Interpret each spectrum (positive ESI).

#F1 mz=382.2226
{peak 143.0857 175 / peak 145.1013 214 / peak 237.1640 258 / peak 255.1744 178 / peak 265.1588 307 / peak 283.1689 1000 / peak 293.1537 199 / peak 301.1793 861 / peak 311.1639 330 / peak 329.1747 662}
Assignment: Ion C20H32NO6+, likely [M+NH4]+ of C20H28O6; structure open. RT 147 s.
Peak assignments: 329.1747 C20H25O4+; 311.1639 C20H23O3+; 301.1793 C19H25O3+; 293.1537 C20H21O2+; 283.1689 C19H23O2+; 265.1588 C19H21O+; 255.1744 C18H23O+; 237.1640 C18H21+; 145.1013 C11H13+; 143.0857 C11H11+

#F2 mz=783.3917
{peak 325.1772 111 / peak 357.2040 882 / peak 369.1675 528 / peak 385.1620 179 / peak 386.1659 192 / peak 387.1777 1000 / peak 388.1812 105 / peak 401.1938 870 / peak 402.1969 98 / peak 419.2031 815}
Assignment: Unknown. RT 190 s.

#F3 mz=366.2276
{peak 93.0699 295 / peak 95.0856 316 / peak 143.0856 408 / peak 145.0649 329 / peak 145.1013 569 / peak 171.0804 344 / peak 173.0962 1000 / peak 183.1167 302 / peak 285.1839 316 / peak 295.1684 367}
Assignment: Ion C20H32NO5+, likely [M+NH4]+ of C20H28O5; structure open. RT 154 s.
Peak assignments: 295.1684 C20H23O2+; 285.1839 C19H25O2+; 183.1167 C14H15+; 173.0962 C12H13O+; 171.0804 C12H11O+; 145.1013 C11H13+; 145.0649 C10H9O+; 143.0856 C11H11+; 95.0856 C7H11+; 93.0699 C7H9+

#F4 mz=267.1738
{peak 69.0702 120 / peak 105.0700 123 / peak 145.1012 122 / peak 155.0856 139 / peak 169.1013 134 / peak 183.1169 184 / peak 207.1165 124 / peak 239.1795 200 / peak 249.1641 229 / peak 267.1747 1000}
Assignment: Composition C19H23O+; not identified further. RT 173 s.
Peak assignments: 267.1747 precursor; 249.1641 C19H21+; 239.1795 C18H23+; 207.1165 C16H15+; 183.1169 C14H15+; 169.1013 C13H13+; 155.0856 C12H11+; 145.1012 C11H13+; 105.0700 C8H9+; 69.0702 C5H9+

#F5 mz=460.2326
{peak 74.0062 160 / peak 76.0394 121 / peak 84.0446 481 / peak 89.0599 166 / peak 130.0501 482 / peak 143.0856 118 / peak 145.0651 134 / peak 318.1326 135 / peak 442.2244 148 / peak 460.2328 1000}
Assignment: Ion formula probably C25H34NO7+. RT 153 s.
Peak assignments: 460.2328 precursor; 442.2244 C25H32NO6+; 318.1326 C17H20NO5+; 145.0651 C10H9O+; 143.0856 C11H11+; 130.0501 C5H8NO3+; 84.0446 C4H6NO+; 76.0394 C2H6NO2+

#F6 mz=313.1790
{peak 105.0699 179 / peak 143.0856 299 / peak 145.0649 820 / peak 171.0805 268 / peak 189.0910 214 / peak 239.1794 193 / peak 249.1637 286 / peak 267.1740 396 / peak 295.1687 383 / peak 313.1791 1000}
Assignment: Level 3: related to the [M+H-H2O]+ ion of 7-hydroxy-1,4a-dimethyl-9-oxo-7-propan-2-yl-2,3,4,4b,5,6,10,10a-octahydrophenanthrene-1-carboxylic acid, CC(C)C1(O)C=C2C(=O)CC3C(C)(C(=O)O)CCCC3(C)C2CC1, with -H4 (-4.0313 Da). Ion formula C20H25O3+. The formula is firmer than the structure. RT 197 s.
Peak assignments: 313.1791 precursor; 295.1687 C20H23O2+; 267.1740 C19H23O+; 249.1637 C19H21+; 239.1794 C18H23+; 171.0805 C12H11O+; 145.0649 C10H9O+; 143.0856 C11H11+; 105.0699 C8H9+

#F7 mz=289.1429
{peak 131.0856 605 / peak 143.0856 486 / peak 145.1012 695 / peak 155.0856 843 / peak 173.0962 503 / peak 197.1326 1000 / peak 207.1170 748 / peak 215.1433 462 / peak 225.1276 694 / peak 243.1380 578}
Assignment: Composition C17H21O4+; not identified further. RT 190 s.
Peak assignments: 243.1380 C16H19O2+; 225.1276 C16H17O+; 215.1433 C15H19O+; 207.1170 C16H15+; 197.1326 C15H17+; 173.0962 C12H13O+; 155.0856 C12H11+; 145.1012 C11H13+; 143.0856 C11H11+; 131.0856 C10H11+

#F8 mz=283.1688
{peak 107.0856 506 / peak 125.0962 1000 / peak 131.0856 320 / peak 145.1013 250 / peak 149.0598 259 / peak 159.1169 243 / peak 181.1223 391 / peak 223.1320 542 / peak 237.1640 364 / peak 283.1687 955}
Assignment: Composition C19H23O2+; not identified further. RT 192 s.
Peak assignments: 283.1687 precursor; 237.1640 C18H21+; 181.1223 C11H17O2+; 159.1169 C12H15+; 149.0598 C9H9O2+; 145.1013 C11H13+; 131.0856 C10H11+; 125.0962 C8H13O+; 107.0856 C8H11+

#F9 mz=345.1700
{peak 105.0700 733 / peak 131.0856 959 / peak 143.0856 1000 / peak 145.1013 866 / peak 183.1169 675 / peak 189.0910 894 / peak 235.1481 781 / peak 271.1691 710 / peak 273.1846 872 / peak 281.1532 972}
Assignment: Composition C20H25O5+; not identified further. RT 170 s.
Peak assignments: 281.1532 C19H21O2+; 273.1846 C18H25O2+; 271.1691 C18H23O2+; 235.1481 C18H19+; 189.0910 C12H13O2+; 183.1169 C14H15+; 145.1013 C11H13+; 143.0856 C11H11+; 131.0856 C10H11+; 105.0700 C8H9+

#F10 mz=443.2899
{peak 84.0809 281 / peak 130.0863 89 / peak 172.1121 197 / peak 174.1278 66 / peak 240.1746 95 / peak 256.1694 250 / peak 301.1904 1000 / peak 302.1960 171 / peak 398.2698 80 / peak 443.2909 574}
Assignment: Composition C26H39N2O4+; not identified further. RT 183 s.
Peak assignments: 443.2909 precursor; 398.2698 C25H36NO3+; 301.1904 C18H25N2O2+; 256.1694 C17H22NO+; 240.1746 C17H22N+; 174.1278 C12H16N+; 172.1121 C12H14N+; 130.0863 C6H12NO2+; 84.0809 C5H10N+

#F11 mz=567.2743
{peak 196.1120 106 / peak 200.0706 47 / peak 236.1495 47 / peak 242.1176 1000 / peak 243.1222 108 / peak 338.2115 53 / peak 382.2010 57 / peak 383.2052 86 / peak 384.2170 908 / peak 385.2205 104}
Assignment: Unknown. RT 159 s.

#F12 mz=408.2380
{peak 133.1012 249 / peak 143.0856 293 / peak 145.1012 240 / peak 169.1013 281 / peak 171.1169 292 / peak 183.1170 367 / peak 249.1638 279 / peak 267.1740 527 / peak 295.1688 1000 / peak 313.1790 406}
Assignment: Ion C22H34NO6+, likely [M+NH4]+ of C22H30O6; structure open. RT 192 s.
Peak assignments: 313.1790 C20H25O3+; 295.1688 C20H23O2+; 267.1740 C19H23O+; 249.1638 C19H21+; 183.1170 C14H15+; 171.1169 C13H15+; 169.1013 C13H13+; 145.1012 C11H13+; 143.0856 C11H11+; 133.1012 C10H13+

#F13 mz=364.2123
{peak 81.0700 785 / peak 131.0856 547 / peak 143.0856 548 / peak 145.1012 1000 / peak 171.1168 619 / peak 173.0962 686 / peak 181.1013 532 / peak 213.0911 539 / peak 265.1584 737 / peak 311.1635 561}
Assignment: Ion C20H30NO5+, likely [M+NH4]+ of C20H26O5; structure open. RT 174 s.
Peak assignments: 311.1635 C20H23O3+; 265.1584 C19H21O+; 181.1013 C14H13+; 173.0962 C12H13O+; 171.1168 C13H15+; 145.1012 C11H13+; 143.0856 C11H11+; 131.0856 C10H11+; 81.0700 C6H9+

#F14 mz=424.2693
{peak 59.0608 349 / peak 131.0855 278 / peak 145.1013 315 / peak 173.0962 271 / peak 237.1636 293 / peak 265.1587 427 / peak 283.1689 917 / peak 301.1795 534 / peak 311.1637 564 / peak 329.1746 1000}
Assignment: Ion C23H38NO6+, likely [M+NH4]+ of C23H34O6; structure open. RT 185 s.
Peak assignments: 329.1746 C20H25O4+; 311.1637 C20H23O3+; 173.0962 C12H13O+; 145.1013 C11H13+; 131.0855 C10H11+

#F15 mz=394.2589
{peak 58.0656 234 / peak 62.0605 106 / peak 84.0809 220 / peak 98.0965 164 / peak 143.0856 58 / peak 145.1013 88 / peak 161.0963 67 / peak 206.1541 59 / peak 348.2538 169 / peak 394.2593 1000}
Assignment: Composition C22H36NO5+; not identified further. RT 151 s.
Peak assignments: 394.2593 precursor; 348.2538 C21H34NO3+; 206.1541 C13H20NO+; 161.0963 C11H13O+; 145.1013 C11H13+; 143.0856 C11H11+; 98.0965 C6H12N+; 84.0809 C5H10N+; 62.0605 C2H8NO+; 58.0656 C3H8N+

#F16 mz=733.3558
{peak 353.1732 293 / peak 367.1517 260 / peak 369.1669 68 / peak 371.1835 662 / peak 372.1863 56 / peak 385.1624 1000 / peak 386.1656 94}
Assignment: Unassigned. RT 171 s.

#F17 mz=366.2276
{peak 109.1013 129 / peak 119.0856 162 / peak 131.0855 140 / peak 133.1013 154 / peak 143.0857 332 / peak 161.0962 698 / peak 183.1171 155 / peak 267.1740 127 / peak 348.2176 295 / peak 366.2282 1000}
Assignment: Composition C20H32NO5+; not identified further. RT 143 s.
Peak assignments: 366.2282 precursor; 348.2176 C20H30NO4+; 267.1740 C19H23O+; 183.1171 C14H15+; 161.0962 C11H13O+; 143.0857 C11H11+; 133.1013 C10H13+; 131.0855 C10H11+; 119.0856 C9H11+; 109.1013 C8H13+

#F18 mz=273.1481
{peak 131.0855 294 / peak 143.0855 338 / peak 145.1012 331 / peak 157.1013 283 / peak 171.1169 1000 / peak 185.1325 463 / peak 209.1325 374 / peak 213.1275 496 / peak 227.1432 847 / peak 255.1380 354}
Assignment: Composition C17H21O3+; not identified further. RT 196 s.
Peak assignments: 255.1380 C17H19O2+; 227.1432 C16H19O+; 213.1275 C15H17O+; 209.1325 C16H17+; 185.1325 C14H17+; 171.1169 C13H15+; 157.1013 C12H13+; 145.1012 C11H13+; 143.0855 C11H11+; 131.0855 C10H11+

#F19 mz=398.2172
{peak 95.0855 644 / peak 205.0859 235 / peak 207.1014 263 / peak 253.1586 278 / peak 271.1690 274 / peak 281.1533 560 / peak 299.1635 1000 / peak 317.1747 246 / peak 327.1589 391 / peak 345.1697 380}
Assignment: Ion C20H32NO7+, likely [M+NH4]+ of C20H28O7; structure open. RT 159 s.
Peak assignments: 345.1697 C20H25O5+; 327.1589 C20H23O4+; 317.1747 C19H25O4+; 299.1635 C19H23O3+; 281.1533 C19H21O2+; 271.1690 C18H23O2+; 253.1586 C18H21O+; 207.1014 C12H15O3+; 205.0859 C12H13O3+; 95.0855 C7H11+

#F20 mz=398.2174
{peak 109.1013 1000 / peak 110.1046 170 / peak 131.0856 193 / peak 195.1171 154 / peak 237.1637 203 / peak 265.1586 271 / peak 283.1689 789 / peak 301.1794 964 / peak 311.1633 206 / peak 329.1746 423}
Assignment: Ion C20H32NO7+, likely [M+NH4]+ of C20H28O7; structure open. RT 148 s.
Peak assignments: 301.1794 C19H25O3+; 283.1689 C19H23O2+; 265.1586 C19H21O+; 237.1637 C18H21+; 195.1171 C15H15+; 131.0856 C10H11+; 109.1013 C8H13+

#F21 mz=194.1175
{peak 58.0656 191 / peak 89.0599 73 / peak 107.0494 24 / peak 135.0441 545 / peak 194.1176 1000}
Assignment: Ion C11H16NO2+, likely [M]+ of C11H16NO2; structure open. RT 161 s.
Peak assignments: 194.1176 precursor; 135.0441 C8H7O2+; 107.0494 C7H7O+; 58.0656 C3H8N+
Ranked candidates for C11H16NO2 [M]+: (4-carboxyphenyl)methyl-trimethylazanium, C[N+](C)(C)Cc1ccc(C(=O)O)cc1: 57%; (3-carboxyphenyl)methyl-trimethylazanium, C[N+](C)(C)Cc1cccc(C(=O)O)c1: 6%; other: 37%

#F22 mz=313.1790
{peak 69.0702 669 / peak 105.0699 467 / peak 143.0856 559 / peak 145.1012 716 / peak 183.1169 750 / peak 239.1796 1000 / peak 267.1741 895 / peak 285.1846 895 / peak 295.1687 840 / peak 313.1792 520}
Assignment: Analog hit: 7-hydroxy-1,4a-dimethyl-9-oxo-7-propan-2-yl-2,3,4,4b,5,6,10,10a-octahydrophenanthrene-1-carboxylic acid | CC(C)C1(O)C=C2C(=O)CC3C(C)(C(=O)O)CCCC3(C)C2CC1 | [M+H-H2O]+ | delta -4.0313 | -H4. That gives C20H25O3+. The scaffold is a hypothesis. RT 176 s.
Peak assignments: 313.1792 precursor; 295.1687 C20H23O2+; 267.1741 C19H23O+; 239.1796 C18H23+; 183.1169 C14H15+; 145.1012 C11H13+; 143.0856 C11H11+; 105.0699 C8H9+

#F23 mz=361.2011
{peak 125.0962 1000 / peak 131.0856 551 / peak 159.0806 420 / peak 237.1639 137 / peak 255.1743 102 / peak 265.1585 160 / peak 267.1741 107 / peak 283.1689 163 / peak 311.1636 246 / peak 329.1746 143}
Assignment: Composition C21H29O5+; not identified further. RT 191 s.
Peak assignments: 329.1746 C20H25O4+; 311.1636 C20H23O3+; 283.1689 C19H23O2+; 267.1741 C19H23O+; 265.1585 C19H21O+; 255.1743 C18H23O+; 237.1639 C18H21+; 159.0806 C11H11O+; 131.0856 C10H11+; 125.0962 C8H13O+

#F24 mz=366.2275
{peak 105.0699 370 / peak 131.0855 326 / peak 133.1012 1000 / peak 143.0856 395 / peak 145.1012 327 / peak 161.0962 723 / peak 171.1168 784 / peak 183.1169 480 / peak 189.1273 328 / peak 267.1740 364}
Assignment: Ion C20H32NO5+, likely [M+NH4]+ of C20H28O5; structure open. RT 168 s.
Peak assignments: 267.1740 C19H23O+; 189.1273 C13H17O+; 183.1169 C14H15+; 171.1168 C13H15+; 161.0962 C11H13O+; 145.1012 C11H13+; 143.0856 C11H11+; 133.1012 C10H13+; 131.0855 C10H11+; 105.0699 C8H9+

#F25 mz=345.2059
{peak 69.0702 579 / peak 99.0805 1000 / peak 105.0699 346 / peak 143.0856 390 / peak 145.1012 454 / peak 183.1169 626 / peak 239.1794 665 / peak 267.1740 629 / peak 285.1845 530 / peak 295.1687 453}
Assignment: Composition C21H29O4+; not identified further. RT 204 s.
Peak assignments: 295.1687 C20H23O2+; 285.1845 C19H25O2+; 267.1740 C19H23O+; 239.1794 C18H23+; 183.1169 C14H15+; 145.1012 C11H13+; 143.0856 C11H11+; 105.0699 C8H9+; 99.0805 C6H11O+; 69.0702 C5H9+

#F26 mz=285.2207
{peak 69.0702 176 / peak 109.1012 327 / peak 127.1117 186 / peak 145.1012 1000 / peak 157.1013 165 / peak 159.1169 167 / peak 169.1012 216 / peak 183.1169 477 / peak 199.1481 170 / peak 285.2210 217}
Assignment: Composition C20H29O+; not identified further. RT 183 s.
Peak assignments: 285.2210 precursor; 199.1481 C15H19+; 183.1169 C14H15+; 169.1012 C13H13+; 159.1169 C12H15+; 157.1013 C12H13+; 145.1012 C11H13+; 127.1117 C8H15O+; 109.1012 C8H13+; 69.0702 C5H9+

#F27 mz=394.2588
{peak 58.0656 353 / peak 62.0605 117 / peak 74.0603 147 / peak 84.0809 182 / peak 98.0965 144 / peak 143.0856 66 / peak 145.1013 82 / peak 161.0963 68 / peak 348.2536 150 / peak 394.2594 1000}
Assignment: Composition C22H36NO5+; not identified further. RT 162 s.
Peak assignments: 394.2594 precursor; 348.2536 C21H34NO3+; 161.0963 C11H13O+; 145.1013 C11H13+; 143.0856 C11H11+; 98.0965 C6H12N+; 84.0809 C5H10N+; 74.0603 C3H8NO+; 62.0605 C2H8NO+; 58.0656 C3H8N+

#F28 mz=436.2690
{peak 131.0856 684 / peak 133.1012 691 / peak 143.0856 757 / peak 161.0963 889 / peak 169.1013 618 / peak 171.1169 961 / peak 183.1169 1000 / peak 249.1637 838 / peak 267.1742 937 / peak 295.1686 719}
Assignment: Composition C24H38NO6+; not identified further. Class: Prenol lipids. RT 193 s.
Peak assignments: 183.1169 C14H15+; 171.1169 C13H15+; 169.1013 C13H13+; 161.0963 C11H13O+; 143.0856 C11H11+; 133.1012 C10H13+; 131.0856 C10H11+

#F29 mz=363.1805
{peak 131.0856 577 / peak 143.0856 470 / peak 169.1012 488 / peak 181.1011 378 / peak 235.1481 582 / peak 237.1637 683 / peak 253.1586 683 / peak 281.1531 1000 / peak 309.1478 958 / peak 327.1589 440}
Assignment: Ion C20H27O6+, likely [M+H]+ of C20H26O6; structure open. RT 179 s.
Peak assignments: 327.1589 C20H23O4+; 309.1478 C20H21O3+; 281.1531 C19H21O2+; 253.1586 C18H21O+; 237.1637 C18H21+; 235.1481 C18H19+; 181.1011 C14H13+; 169.1012 C13H13+; 143.0856 C11H11+; 131.0856 C10H11+

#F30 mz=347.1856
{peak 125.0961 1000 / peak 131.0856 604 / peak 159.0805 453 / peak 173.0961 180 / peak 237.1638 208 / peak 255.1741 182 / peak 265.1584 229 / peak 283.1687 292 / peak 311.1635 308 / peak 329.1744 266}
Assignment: Composition C20H27O5+; not identified further. RT 162 s.
Peak assignments: 329.1744 C20H25O4+; 311.1635 C20H23O3+; 283.1687 C19H23O2+; 265.1584 C19H21O+; 255.1741 C18H23O+; 237.1638 C18H21+; 173.0961 C12H13O+; 159.0805 C11H11O+; 131.0856 C10H11+; 125.0961 C8H13O+

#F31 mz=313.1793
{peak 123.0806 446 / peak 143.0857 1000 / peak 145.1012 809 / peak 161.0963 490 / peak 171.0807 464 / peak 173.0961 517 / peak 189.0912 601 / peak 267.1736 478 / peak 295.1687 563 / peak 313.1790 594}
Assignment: Composition C20H25O3+; not identified further. RT 153 s.
Peak assignments: 313.1790 precursor; 295.1687 C20H23O2+; 267.1736 C19H23O+; 189.0912 C12H13O2+; 173.0961 C12H13O+; 171.0807 C12H11O+; 161.0963 C11H13O+; 145.1012 C11H13+; 143.0857 C11H11+; 123.0806 C8H11O+

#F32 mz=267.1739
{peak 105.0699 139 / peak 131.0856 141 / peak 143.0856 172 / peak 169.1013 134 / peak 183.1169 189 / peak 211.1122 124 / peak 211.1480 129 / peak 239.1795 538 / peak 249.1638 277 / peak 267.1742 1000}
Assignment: Composition C19H23O+; not identified further. RT 198 s.
Peak assignments: 267.1742 precursor; 249.1638 C19H21+; 239.1795 C18H23+; 211.1480 C16H19+; 211.1122 C15H15O+; 183.1169 C14H15+; 169.1013 C13H13+; 143.0856 C11H11+; 131.0856 C10H11+; 105.0699 C8H9+

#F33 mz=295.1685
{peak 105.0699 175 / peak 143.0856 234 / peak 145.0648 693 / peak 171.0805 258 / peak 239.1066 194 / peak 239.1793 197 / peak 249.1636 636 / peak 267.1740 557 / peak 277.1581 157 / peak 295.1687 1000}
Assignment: Composition C20H23O2+; not identified further. RT 199 s.
Peak assignments: 295.1687 precursor; 277.1581 C20H21O+; 267.1740 C19H23O+; 249.1636 C19H21+; 239.1793 C18H23+; 239.1066 C16H15O2+; 171.0805 C12H11O+; 145.0648 C10H9O+; 143.0856 C11H11+; 105.0699 C8H9+

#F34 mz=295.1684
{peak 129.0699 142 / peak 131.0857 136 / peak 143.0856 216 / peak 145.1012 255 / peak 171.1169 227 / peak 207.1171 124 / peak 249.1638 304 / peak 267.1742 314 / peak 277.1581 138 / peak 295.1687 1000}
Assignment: Composition C20H23O2+; not identified further. Class: Prenol lipids. RT 169 s.
Peak assignments: 295.1687 precursor; 277.1581 C20H21O+; 267.1742 C19H23O+; 249.1638 C19H21+; 207.1171 C16H15+; 171.1169 C13H15+; 145.1012 C11H13+; 143.0856 C11H11+; 131.0857 C10H11+; 129.0699 C10H9+

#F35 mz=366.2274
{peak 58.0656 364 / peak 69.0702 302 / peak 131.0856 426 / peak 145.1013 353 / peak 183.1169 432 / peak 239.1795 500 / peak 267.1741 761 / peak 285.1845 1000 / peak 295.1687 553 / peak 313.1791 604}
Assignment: Composition C20H32NO5+; not identified further. RT 184 s.
Peak assignments: 313.1791 C20H25O3+; 295.1687 C20H23O2+; 285.1845 C19H25O2+; 267.1741 C19H23O+; 239.1795 C18H23+; 183.1169 C14H15+; 145.1013 C11H13+; 131.0856 C10H11+; 69.0702 C5H9+

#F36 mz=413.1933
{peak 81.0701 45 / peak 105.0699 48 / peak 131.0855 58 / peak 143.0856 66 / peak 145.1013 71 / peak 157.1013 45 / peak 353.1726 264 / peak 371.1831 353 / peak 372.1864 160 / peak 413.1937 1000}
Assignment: Ion C22H30NaO6+, likely [M+Na]+ of C22H30O6; structure open. RT 204 s.
Peak assignments: 413.1937 precursor; 371.1831 C20H28NaO5+; 353.1726 C20H26NaO4+; 157.1013 C12H13+; 145.1013 C11H13+; 143.0856 C11H11+; 131.0855 C10H11+; 105.0699 C8H9+; 81.0701 C6H9+

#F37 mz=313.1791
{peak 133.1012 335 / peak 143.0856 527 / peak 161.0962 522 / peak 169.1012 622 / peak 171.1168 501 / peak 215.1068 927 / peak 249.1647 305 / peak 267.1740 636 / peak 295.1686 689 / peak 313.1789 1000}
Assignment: Composition C20H25O3+; not identified further. RT 165 s.
Peak assignments: 313.1789 precursor; 295.1686 C20H23O2+; 267.1740 C19H23O+; 249.1647 C19H21+; 215.1068 C14H15O2+; 171.1168 C13H15+; 169.1012 C13H13+; 161.0962 C11H13O+; 143.0856 C11H11+; 133.1012 C10H13+

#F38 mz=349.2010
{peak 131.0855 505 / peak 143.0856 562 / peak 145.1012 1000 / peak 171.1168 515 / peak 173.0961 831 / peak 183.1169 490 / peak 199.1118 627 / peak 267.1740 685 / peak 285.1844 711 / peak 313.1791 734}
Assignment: Ion C20H29O5+, likely [M+H]+ of C20H28O5; structure open. RT 184 s.
Peak assignments: 313.1791 C20H25O3+; 285.1844 C19H25O2+; 267.1740 C19H23O+; 199.1118 C14H15O+; 183.1169 C14H15+; 173.0961 C12H13O+; 171.1168 C13H15+; 145.1012 C11H13+; 143.0856 C11H11+; 131.0855 C10H11+

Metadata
Source given for the study: environmental samples
Acquired on: Q Exactive
Preparation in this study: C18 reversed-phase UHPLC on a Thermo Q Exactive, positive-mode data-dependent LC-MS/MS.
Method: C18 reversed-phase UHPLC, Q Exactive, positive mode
Title: EMP 500 Metabolomics
